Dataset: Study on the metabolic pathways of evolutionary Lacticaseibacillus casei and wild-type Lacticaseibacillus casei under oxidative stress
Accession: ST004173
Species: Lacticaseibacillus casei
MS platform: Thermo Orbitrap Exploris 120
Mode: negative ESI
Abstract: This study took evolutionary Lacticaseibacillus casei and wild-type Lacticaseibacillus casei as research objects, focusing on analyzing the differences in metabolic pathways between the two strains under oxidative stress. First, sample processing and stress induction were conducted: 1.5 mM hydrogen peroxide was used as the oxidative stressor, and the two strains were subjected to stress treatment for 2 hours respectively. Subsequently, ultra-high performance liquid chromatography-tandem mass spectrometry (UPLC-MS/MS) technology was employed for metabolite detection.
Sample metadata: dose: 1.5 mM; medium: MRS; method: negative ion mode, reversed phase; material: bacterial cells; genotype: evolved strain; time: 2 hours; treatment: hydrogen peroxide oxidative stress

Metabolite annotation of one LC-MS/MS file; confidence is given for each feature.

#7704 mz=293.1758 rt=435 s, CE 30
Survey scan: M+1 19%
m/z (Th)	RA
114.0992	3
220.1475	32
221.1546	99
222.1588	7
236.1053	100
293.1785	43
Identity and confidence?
Formula only (level 4): ion C17H25O4-; adduct uncertain.

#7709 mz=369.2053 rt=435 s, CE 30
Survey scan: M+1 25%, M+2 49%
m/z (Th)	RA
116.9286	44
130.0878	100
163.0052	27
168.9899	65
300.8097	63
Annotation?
No annotation.

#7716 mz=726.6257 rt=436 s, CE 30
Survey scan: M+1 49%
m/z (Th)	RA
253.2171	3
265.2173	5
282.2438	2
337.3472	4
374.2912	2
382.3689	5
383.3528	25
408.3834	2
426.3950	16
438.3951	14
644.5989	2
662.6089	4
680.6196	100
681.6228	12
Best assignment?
Composition C43H84NO7-; not identified further. Class: Sphingolipids.

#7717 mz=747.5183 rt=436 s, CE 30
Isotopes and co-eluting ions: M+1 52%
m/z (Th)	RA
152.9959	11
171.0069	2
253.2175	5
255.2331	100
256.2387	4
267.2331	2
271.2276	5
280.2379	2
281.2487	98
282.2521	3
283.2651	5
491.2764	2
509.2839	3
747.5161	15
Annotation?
Lipid: PG 16:0_18:1 (C40H77O10P, [M-H]-).

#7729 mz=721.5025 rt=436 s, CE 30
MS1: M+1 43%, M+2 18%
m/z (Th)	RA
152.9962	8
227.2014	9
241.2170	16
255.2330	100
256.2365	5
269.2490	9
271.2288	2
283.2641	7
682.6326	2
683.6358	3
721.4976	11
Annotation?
PG 16:0_16:0, C38H75O10P, [M-H]-; phosphatidylglycerol (or its isomer BMP) by its class-specific fragments.

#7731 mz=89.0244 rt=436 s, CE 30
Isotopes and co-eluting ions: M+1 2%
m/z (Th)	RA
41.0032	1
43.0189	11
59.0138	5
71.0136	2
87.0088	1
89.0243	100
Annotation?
Composition C3H5O3-; not identified further.

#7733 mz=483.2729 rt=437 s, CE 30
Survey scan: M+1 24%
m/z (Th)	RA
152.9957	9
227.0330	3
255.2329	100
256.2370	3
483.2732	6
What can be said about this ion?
lysophosphatidylglycerol; LPG 16:0; C22H45O9P; [M-H]-. Branching and the place of the chain on the backbone are not determined.

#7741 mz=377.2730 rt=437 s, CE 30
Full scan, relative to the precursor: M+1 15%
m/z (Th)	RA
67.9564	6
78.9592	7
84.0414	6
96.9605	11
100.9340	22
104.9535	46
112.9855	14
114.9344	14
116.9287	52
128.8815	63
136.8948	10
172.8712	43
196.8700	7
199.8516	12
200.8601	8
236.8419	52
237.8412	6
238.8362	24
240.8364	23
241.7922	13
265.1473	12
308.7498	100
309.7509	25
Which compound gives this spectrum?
No annotation.

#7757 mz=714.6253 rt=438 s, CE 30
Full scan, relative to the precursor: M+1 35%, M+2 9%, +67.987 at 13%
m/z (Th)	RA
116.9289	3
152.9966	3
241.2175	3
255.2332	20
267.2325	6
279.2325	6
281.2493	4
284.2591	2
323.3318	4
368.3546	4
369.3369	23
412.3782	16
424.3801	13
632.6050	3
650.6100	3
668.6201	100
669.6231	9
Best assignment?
Composition C42H84NO7-; not identified further. Class: Sphingolipids.

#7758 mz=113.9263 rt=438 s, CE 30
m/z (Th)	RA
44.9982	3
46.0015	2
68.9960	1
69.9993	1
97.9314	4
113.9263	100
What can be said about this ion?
No annotation.

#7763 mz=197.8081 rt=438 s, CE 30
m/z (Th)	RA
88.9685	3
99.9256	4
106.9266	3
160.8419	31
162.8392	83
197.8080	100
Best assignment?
No confident match or formula.

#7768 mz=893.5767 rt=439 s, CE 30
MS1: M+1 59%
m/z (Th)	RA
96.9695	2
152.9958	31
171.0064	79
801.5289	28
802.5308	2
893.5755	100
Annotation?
Unassigned.

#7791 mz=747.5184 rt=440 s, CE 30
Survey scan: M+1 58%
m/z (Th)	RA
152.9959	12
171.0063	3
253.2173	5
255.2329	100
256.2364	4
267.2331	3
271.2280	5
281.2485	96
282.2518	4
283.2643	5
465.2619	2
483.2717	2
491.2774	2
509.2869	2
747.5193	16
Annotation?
Level 3: PG 16:0_18:1 | C40H77O10P | [M-H]-.

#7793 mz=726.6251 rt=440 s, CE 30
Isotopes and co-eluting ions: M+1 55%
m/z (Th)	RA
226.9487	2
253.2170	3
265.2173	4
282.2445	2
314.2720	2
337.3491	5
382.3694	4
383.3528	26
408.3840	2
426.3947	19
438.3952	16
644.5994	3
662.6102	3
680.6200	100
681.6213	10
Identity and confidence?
Composition C43H84NO7-; not identified further. Class: Sphingolipids.

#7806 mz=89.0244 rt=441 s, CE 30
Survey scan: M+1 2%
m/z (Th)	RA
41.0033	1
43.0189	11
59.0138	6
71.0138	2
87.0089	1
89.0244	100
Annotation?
Composition C3H5O3-; not identified further.

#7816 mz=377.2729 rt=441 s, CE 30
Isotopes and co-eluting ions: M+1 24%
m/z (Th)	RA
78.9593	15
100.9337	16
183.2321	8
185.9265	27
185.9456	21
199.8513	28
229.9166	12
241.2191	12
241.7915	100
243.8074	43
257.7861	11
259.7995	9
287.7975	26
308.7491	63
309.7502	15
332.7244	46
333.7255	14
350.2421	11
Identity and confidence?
Unassigned.

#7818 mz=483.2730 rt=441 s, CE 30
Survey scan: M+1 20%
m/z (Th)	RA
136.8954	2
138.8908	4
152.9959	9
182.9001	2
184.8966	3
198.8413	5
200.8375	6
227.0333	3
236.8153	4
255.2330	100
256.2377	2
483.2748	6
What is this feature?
Level 3: LPG 16:0 | C22H45O9P | [M-H]-.

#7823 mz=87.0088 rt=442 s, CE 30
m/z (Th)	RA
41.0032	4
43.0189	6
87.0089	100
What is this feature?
Composition C3H3O3-; not identified further.
